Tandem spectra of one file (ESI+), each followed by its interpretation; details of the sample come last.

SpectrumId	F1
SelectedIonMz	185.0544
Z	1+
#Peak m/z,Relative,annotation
55.0177,100,C3H3O+
55.0539,7,C4H7+
55.9343,15,
56.9420,65,
58.0647,5,
70.0287,51,C3H4NO+
70.0649,29,C4H8N+
72.9368,22,
90.9477,26,
96.0080,31,C4H2NO2+ (loss of C3H7NO2)
97.9692,7,
108.9579,47,
113.0347,69,C4H5N2O2+ (loss of C3H4O2)
113.9636,5,
126.9684,41,
131.9738,26,
149.9849,10,
154.9891,7,
-> C7H9N2O4+; most likely C7H8N2O4 as [M+H]+. No structure assigned. (p = 0.93). Eluted at 87 s.
Possible structures for C7H8N2O4 [M+H]+ (probability): 3-(2,4-dioxopyrimidin-1-yl)propanoic acid, O=C(O)CCn1ccc(=O)[nH]c1=O: 0.22; O=C(O)C1Cc2o[nH]c(=O)c2CN1: 0.05; other: 0.73

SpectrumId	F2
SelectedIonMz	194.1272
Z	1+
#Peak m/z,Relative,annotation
45.0330,10,C2H5O+
53.0384,13,C4H5+
58.0649,37,C3H8N+
68.0496,10,C4H6N+
70.0647,15,C4H8N+
79.0543,14,C6H7+
80.0493,16,C5H6N+
84.0807,10,C5H10N+
107.0488,100,C7H7O+ (loss of C3H9N3)
108.0528,11,
111.0554,10,C5H7N2O+ (loss of C5H9N)
122.0466,11,C6H6N2O+•
123.0431,11,C5H5N3O+•
135.0437,23,
135.0550,14,C7H7N2O+ (loss of C3H9N)
138.0663,15,C6H8N3O+ (loss of C4H8)
150.0659,51,C7H8N3O+ (loss of C3H8)
177.1018,25,C10H13N2O+ (loss of NH3)
-> Best ion formula, uncertain: C10H16N3O+. (p = 0.84). Eluted at 100 s.

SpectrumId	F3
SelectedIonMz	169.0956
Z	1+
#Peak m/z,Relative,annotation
54.0337,100,C3H4N+
55.0291,21,C2H3N2+
57.0697,38,C4H9+
68.0492,51,C4H6N+
79.0542,22,C6H7+ (loss of C2H6N2O2)
80.0366,41,C4H4N2+•
80.0493,27,C5H6N+ (loss of C3H7NO2)
81.0444,48,C4H5N2+ (loss of C4H8O2)
81.0571,20,
82.0282,22,C4H4NO+ (loss of C4H9NO)
94.0650,20,C6H8N+ (loss of C2H5NO2)
96.0811,14,C6H10N+ (loss of C2H3NO2)
108.0317,23,C5H4N2O+•
108.0679,21,C6H8N2+•
112.0267,25,C4H4N2O2+•
123.0915,16,C7H11N2+ (loss of CH2O2)
126.0423,56,C5H6N2O2+•
169.0971,62,precursor
-> C8H13N2O2+; most likely C8H12N2O2 as [M+H]+. No structure assigned. (p = 1.00). Eluted at 107 s.
Possible structures for C8H12N2O2 [M+H]+ (probability): 2-(2-methylpropyl)-1H-imidazole-5-carboxylic acid, CC(C)Cc1ncc(C(=O)O)[nH]1: 0.11; 2-butyl-1H-imidazole-5-carboxylic acid, CCCCc1ncc(C(=O)O)[nH]1: 0.04; other: 0.85

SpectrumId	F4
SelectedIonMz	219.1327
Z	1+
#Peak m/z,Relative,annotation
53.0386,6,C4H5+
55.0545,4,C4H7+
56.0491,5,C3H6N+
60.0443,100,C2H6NO+
69.0696,12,C5H9+
70.0651,8,C4H8N+
72.0805,12,C4H10N+
84.0795,4,
86.0962,52,C5H12N+
87.0989,4,
91.0544,8,C7H7+
103.0544,6,C8H7+
121.0646,5,C8H9O+ (loss of CH10N2O3)
-> C9H19N2O4+; most likely C9H18N2O4 as [M+H]+. No structure assigned. (p = 1.00). Eluted at 122 s.
Possible structures for C9H18N2O4 [M+H]+ (probability): Ser-Ile, CCC(C)C(NC(=O)C(N)CO)C(=O)O: 0.18; Serylleucine, CC(C)CC(NC(=O)C(N)CO)C(=O)O: 0.09; other: 0.73

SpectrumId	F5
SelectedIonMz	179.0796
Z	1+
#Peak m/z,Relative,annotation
54.9468,7,
58.0651,14,C3H8N+
65.0383,10,C5H5+
78.0342,7,C5H4N+
79.0540,25,C6H7+
91.0540,69,C7H7+ (loss of C2H4N2O2)
93.0568,8,
105.0445,27,C6H5N2+ (loss of C3H6O2)
106.0649,33,C7H8N+ (loss of C2H3NO2)
116.0492,8,C8H6N+ (loss of CH5NO2)
118.0526,10,
120.0806,6,C8H10N+ (loss of CHNO2)
121.0884,8,
123.0554,5,C6H7N2O+ (loss of C3H4O)
132.0673,6,
133.0759,93,C8H9N2+ (loss of CH2O2)
134.0794,7,
151.0865,100,C8H11N2O+ (loss of CO)
-> Composition C9H11N2O2+; not identified further. (p = 0.99). Eluted at 125 s.

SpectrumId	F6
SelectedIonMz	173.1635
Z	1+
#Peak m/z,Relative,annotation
55.0540,11,C4H7+
55.9341,14,
57.0697,100,C4H9+
58.0732,6,
72.0806,66,C4H10N+
73.0847,5,
89.0381,5,
90.9034,14,
108.9582,4,
125.9616,8,
126.9692,6,
144.9346,11,
146.9317,5,
-> C9H21N2O+; most likely C9H20N2O as [M+H]+. No structure assigned. (p = 0.97). Eluted at 127 s.

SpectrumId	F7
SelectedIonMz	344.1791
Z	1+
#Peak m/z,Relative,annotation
55.0541,8,C4H7+
70.0648,29,C4H8N+
72.0805,100,C4H10N+
73.0840,7,
84.0440,21,C4H6NO+
102.0549,17,C4H8NO2+
116.0706,42,C5H10NO2+
227.1018,6,C10H15N2O4+
-> C15H26N3O6+; most likely C15H25N3O6 as [M+H]+. No structure assigned. Class: Carboxylic acids and derivatives. (p = 0.95). Eluted at 135 s.

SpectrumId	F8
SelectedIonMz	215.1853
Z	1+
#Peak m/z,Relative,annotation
55.0181,11,C3H3O+
55.0543,75,C4H7+
55.9339,15,
56.0491,11,C3H6N+
56.0579,10,
57.0697,35,C4H9+
70.0648,48,C4H8N+
72.0807,100,C4H10N+
73.0387,10,C2H5N2O+
81.0695,7,C6H9+
84.0811,20,C5H10N+
90.9034,16,
91.0544,49,C7H7+
98.0593,12,C5H8NO+
100.0407,9,
101.1075,9,C5H13N2+
144.9351,8,
169.0983,22,
-> Formula only (level 4): C10H22N4O, [M+H]+. Eluted at 136 s.

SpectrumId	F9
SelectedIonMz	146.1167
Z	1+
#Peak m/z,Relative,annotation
45.0325,9,
53.0382,16,C4H5+ (loss of C3H11NO2)
55.0178,22,C3H3O+ (loss of C4H13NO)
55.0542,100,C4H7+ (loss of C3H9NO2)
55.9336,14,
56.9648,6,
58.0651,11,C3H8N+ (loss of C4H8O2)
62.9288,72,
64.9270,24,
69.0695,41,C5H9+ (loss of C2H7NO2)
70.0653,9,C4H8N+ (loss of C3H8O2)
86.0958,15,C5H12N+ (loss of C2H4O2)
97.0075,7,
98.9497,7,
100.9478,7,
108.9585,7,
121.9672,5,
126.9712,8,
-> Composition C7H16NO2+; not identified further. (p = 0.99). Eluted at 141 s.

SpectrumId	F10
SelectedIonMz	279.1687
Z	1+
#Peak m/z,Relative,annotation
106.0652,5,C7H8N+
107.0728,7,
120.0809,71,C8H10N+
121.0885,100,C8H11N+•
122.0599,9,C7H8NO+
122.0924,5,
134.0966,74,C9H12N+
135.1026,11,
162.0915,97,C10H12NO+
163.0943,12,
179.1178,4,C10H15N2O+
180.1021,5,C10H14NO2+ (loss of C5H9NO)
201.0468,5,
219.0581,6,
261.1609,6,C15H21N2O2+ (loss of H2O)
279.1706,47,precursor
-> C15H23N2O3+; most likely C15H22N2O3 as [M+H]+. No structure assigned. (p = 0.82). Eluted at 143 s.

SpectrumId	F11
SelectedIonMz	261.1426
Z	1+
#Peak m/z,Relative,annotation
56.0494,16,C3H6N+
69.0697,7,C5H9+
84.0443,100,C4H6NO+
85.0476,4,
86.0963,43,C5H12N+
102.0553,6,C4H8NO2+
-> C11H21N2O5+; most likely C11H20N2O5 as [M+H]+. No structure assigned. Class: Carboxylic acids and derivatives. (p = 0.92). Eluted at 146 s.
Possible structures for C11H20N2O5 [M+H]+ (probability): Glu-Leu, CC(C)CC(NC(=O)C(N)CCC(=O)O)C(=O)O: 0.17; other: 0.83

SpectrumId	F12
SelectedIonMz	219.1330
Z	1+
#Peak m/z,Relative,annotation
55.0539,7,C4H7+
55.9342,7,
56.0498,8,C3H6N+
57.0338,4,C3H5O+
57.0695,5,C4H9+
58.0653,4,C3H8N+
60.0444,100,C2H6NO+
61.0478,6,
69.0696,15,C5H9+
70.0649,8,C4H8N+
72.0803,7,C4H10N+
86.0962,67,C5H12N+
91.0543,8,C7H7+
107.0504,7,
108.9564,5,
126.9682,6,
131.9732,5,
-> C9H19N2O4+; most likely C9H18N2O4 as [M+H]+. No structure assigned. (p = 1.00). Eluted at 167 s.
Possible structures for C9H18N2O4 [M+H]+ (probability): Serylleucine, CC(C)CC(NC(=O)C(N)CO)C(=O)O: 0.09; Ser-Ile, CCC(C)C(NC(=O)C(N)CO)C(=O)O: 0.05; other: 0.86

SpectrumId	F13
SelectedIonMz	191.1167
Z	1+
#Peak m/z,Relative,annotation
57.0446,5,C2H5N2+
62.9287,6,
79.0540,35,C6H7+
85.0758,15,C4H9N2+
91.0544,16,C7H7+
107.0492,10,C7H7O+ (loss of C4H8N2)
117.0574,100,C8H7N+•
118.0651,98,C8H8N+ (loss of C3H7NO)
119.0688,7,
145.0760,14,C9H9N2+ (loss of C2H6O)
173.1070,11,C11H13N2+ (loss of H2O)
-> C11H15N2O+; most likely C11H14N2O as [M+H]+. No structure assigned. (p = 0.83). Eluted at 169 s.

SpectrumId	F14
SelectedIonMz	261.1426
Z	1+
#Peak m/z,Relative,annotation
56.0494,17,C3H6N+
84.0443,100,C4H6NO+
86.0963,38,C5H12N+
102.0551,6,C4H8NO2+
-> C11H21N2O5+; most likely C11H20N2O5 as [M+H]+. No structure assigned. (p = 0.93). Eluted at 172 s.
Possible structures for C11H20N2O5 [M+H]+ (probability): Glu-Leu, CC(C)CC(NC(=O)C(N)CCC(=O)O)C(=O)O: 0.23; other: 0.77

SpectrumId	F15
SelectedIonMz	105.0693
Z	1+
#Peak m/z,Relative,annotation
50.0147,7,
51.0230,100,C4H3+ (loss of C4H6)
52.0262,4,
53.0386,20,C4H5+ (loss of C4H4)
77.0383,16,C6H5+ (loss of C2H4)
79.0546,4,C6H7+ (loss of C2H2)
95.0494,8,
-> Composition C8H9+; not identified further. (p = 1.00). Eluted at 175 s.

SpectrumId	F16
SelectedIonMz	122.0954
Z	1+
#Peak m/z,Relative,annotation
51.0230,90,C4H3+ (loss of C4H9N)
53.0386,100,C4H5+ (loss of C4H7N)
55.0176,5,
55.9344,16,
56.9646,7,
77.0384,51,C6H5+ (loss of C2H7N)
79.0540,70,C6H7+ (loss of C2H5N)
81.0336,10,
95.0495,56,
103.0542,21,
105.0451,27,
105.0700,12,C8H9+ (loss of NH3)
108.9571,4,
-> Composition C8H12N+; not identified further. (p = 1.00). Eluted at 178 s.

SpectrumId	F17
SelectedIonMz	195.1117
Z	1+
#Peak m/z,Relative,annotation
45.0337,12,C2H5O+
53.0384,9,C4H5+
58.0647,23,C3H8N+
59.0489,8,C3H7O+
59.0725,6,
70.0649,100,C4H8N+
71.0683,5,
77.0383,5,C6H5+
79.0540,10,C6H7+
95.0491,5,C6H7O+
98.0602,82,C5H8NO+ (loss of C5H7NO)
99.0643,8,
107.0494,95,C7H7O+ (loss of C3H8N2O)
108.0530,6,
135.0440,21,C8H7O2+ (loss of C2H8N2)
-> Composition C10H15N2O2+; not identified further. (p = 1.00). Eluted at 192 s.

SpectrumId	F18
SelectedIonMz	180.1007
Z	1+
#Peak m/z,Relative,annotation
53.0384,10,C4H5+
54.9465,9,
56.9422,18,
58.0650,8,C3H8N+
65.0384,14,C5H5+
66.0465,9,
79.0543,8,C6H7+
90.9482,9,
91.0541,44,C7H7+ (loss of C3H7NO2)
92.0497,12,C6H6N+ (loss of C4H8O2)
93.0570,18,C6H7N+•
106.0651,12,C7H8N+ (loss of C3H6O2)
108.9582,17,
109.0520,8,
126.9693,20,
131.9753,12,
137.0471,100,C7H7NO2+•
150.0554,10,C8H8NO2+ (loss of C2H6)
-> C10H14NO2+; most likely C10H13NO2 as [M+H]+. No structure assigned. Class: Pyridines and derivatives. (p = 0.95). Eluted at 198 s.

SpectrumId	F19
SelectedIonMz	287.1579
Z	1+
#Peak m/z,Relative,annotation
55.0539,11,C4H7+
56.0493,38,C3H6N+
68.0493,9,C4H6N+
69.0699,20,C5H9+
70.0648,16,C4H8N+
82.0647,71,C5H8N+
84.0441,100,C4H6NO+
84.0806,12,C5H10N+
85.0478,9,
86.0963,44,C5H12N+
98.0606,9,C5H8NO+
110.0603,41,C6H8NO+
110.0970,7,C7H12N+
112.1119,20,C7H14N+
128.0711,27,C6H10NO2+
156.0659,26,C7H10NO3+
174.0755,25,C7H12NO4+
263.9055,9,
-> Composition C13H23N2O5+; not identified further. (p = 0.92). Eluted at 213 s.

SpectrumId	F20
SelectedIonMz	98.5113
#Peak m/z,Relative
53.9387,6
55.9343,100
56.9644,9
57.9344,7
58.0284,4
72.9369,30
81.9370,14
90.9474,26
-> Not annotated. Eluted at 228 s.

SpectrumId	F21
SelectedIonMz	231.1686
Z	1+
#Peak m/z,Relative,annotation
55.0541,55,C4H7+
57.0570,4,
69.0695,15,C5H9+
70.0650,46,C4H8N+
72.0805,100,C4H10N+
73.0841,4,
86.0962,29,C5H12N+
116.0703,8,C5H10NO2+
-> C11H23N2O3+; most likely C11H22N2O3 as [M+H]+. No structure assigned. Class: Carboxylic acids and derivatives. (p = 0.97). Eluted at 236 s.
Possible structures for C11H22N2O3 [M+H]+ (probability): ValylIsoleucine, CCC(C)C(NC(=O)C(N)C(C)C)C(=O)O: 0.07; Valylleucine, CC(C)CC(NC(=O)C(N)C(C)C)C(=O)O: 0.03; other: 0.90

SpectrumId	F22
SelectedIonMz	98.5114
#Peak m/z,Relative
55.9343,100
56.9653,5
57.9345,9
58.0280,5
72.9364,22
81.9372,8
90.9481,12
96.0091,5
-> No annotation. Eluted at 241 s.

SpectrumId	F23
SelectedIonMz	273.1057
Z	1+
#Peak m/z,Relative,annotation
57.0695,27,C4H9+
70.0654,18,C4H8N+
72.0810,20,C4H10N+
86.0966,16,C5H12N+
93.0698,22,C7H9+
95.0601,26,C5H7N2+
96.0450,18,C5H6NO+
97.0283,40,C5H5O2+
122.0596,14,C7H8NO+
135.0914,24,C8H11N2+
136.0755,43,C8H10NO+
136.1117,39,C9H14N+
137.1074,100,C8H13N2+
153.1024,44,C8H13N2O+
164.1064,40,C10H14NO+
165.1016,16,C9H13N2O+
181.0972,19,C9H13N2O2+ (loss of C2H4O4)
209.0907,16,
-> Best formula C11H16N2O6 as [M+H]+; not identified further. Eluted at 251 s.

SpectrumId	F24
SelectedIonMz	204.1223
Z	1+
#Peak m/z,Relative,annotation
53.0389,10,C4H5+
53.9382,8,
55.0543,11,C4H7+
55.9348,18,
56.0492,68,C3H6N+
56.9659,7,
57.0698,100,C4H9+
74.0602,31,C3H8NO+
79.0549,7,C6H7+
84.0444,8,C4H6NO+
91.0533,16,C7H7+
102.0557,22,C4H8NO2+
105.0684,7,
108.9589,7,
134.0698,15,
162.0657,49,
163.0734,42,
173.0712,8,
-> Composition C9H18NO4+; not identified further. (p = 0.94). Eluted at 267 s.

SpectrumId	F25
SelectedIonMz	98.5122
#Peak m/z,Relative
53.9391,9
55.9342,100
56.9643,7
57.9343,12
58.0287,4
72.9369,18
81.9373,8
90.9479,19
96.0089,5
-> Unknown. Eluted at 272 s.

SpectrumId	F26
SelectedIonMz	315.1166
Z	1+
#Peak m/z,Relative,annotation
70.0650,50,C4H8N+
72.0807,100,C4H10N+
135.0549,52,C7H7N2O+
147.0555,49,C8H7N2O+
149.0712,58,C8H9N2O+
159.0551,39,C9H7N2O+
161.0714,65,C9H9N2O+
162.0784,36,C9H10N2O+•
163.0863,37,C9H11N2O+
165.0660,65,C8H9N2O2+
173.0710,67,C10H9N2O+
175.0865,45,C10H11N2O+
181.0609,42,C8H9N2O3+
191.0814,52,C10H11N2O2+
205.0612,72,C10H9N2O3+
207.0764,46,C10H11N2O3+
211.0723,42,C9H11N2O4+
219.0765,51,C11H11N2O3+ (loss of C2H8O4)
-> C13H19N2O7+; most likely C13H18N2O7 as [M+H]+. No structure assigned. (p = 0.96). Eluted at 277 s.

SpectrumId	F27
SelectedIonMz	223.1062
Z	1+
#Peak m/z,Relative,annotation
53.0386,7,C4H5+
55.0548,7,C4H7+
68.0495,13,C4H6N+
80.0495,10,C5H6N+
82.0649,8,C5H8N+
91.0543,10,C7H7+
96.0444,11,C5H6NO+
110.0602,11,C6H8NO+
121.0763,42,C7H9N2+
138.0547,9,C7H8NO2+ (loss of C4H7NO)
149.0714,20,C8H9N2O+ (loss of C3H6O2)
149.1074,11,C9H13N2+ (loss of C2H2O3)
177.0659,11,C9H9N2O2+ (loss of C2H6O)
177.1025,100,C10H13N2O+ (loss of CH2O2)
178.1060,11,
188.0946,7,
190.0739,12,C10H10N2O2+•
205.0973,30,C11H13N2O2+ (loss of H2O)
-> C11H15N2O3+; most likely C11H14N2O3 as [M+H]+. No structure assigned. (p = 0.95). Eluted at 292 s.

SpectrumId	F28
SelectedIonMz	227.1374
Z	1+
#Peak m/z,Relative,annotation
56.0494,11,C3H6N+
67.0540,14,C5H7+
70.0651,18,C4H8N+
79.0539,17,C6H7+
91.0542,15,C7H7+
93.0698,17,C7H9+
108.0807,15,C7H10N+
122.0598,29,C7H8NO+
134.0962,12,C9H12N+ (loss of C2H7NO3)
136.0757,70,C8H10NO+ (loss of C3H9NO2)
136.1120,56,C9H14N+ (loss of C2H5NO3)
140.0704,18,C7H10NO2+ (loss of C4H9NO)
152.1071,18,C9H14NO+ (loss of C2H5NO2)
163.1228,23,C10H15N2+ (loss of CH2O2 + H2O)
164.0707,16,C9H10NO2+ (loss of C2H9NO)
164.1070,100,C10H14NO+ (loss of CH5NO2)
165.1104,12,
181.1337,29,C10H17N2O+ (loss of CH2O2)
-> Best ion formula, uncertain: C11H19N2O3+. (p = 0.70). Eluted at 297 s.

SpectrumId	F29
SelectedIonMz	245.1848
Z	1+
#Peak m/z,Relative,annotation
57.0336,5,C3H5O+
57.0697,14,C4H9+
60.0806,6,C3H10N+
69.0697,18,C5H9+
70.0653,5,C4H8N+
84.0805,5,C5H10N+
85.0283,100,C4H5O2+
86.0964,40,C5H12N+
105.0340,6,C7H5O+
-> Composition C12H25N2O3+; not identified further. (p = 0.99). Eluted at 303 s.

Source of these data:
Organism or sample type: Scopalina hapalia
Method: UHPLC-HRMS/MS positive mode
Extract: dichloromethane-methanol (1:1) crude extract
Material: marine sponge
Study: Scopalina crude extracts
Tags: Marine sponge
Accession: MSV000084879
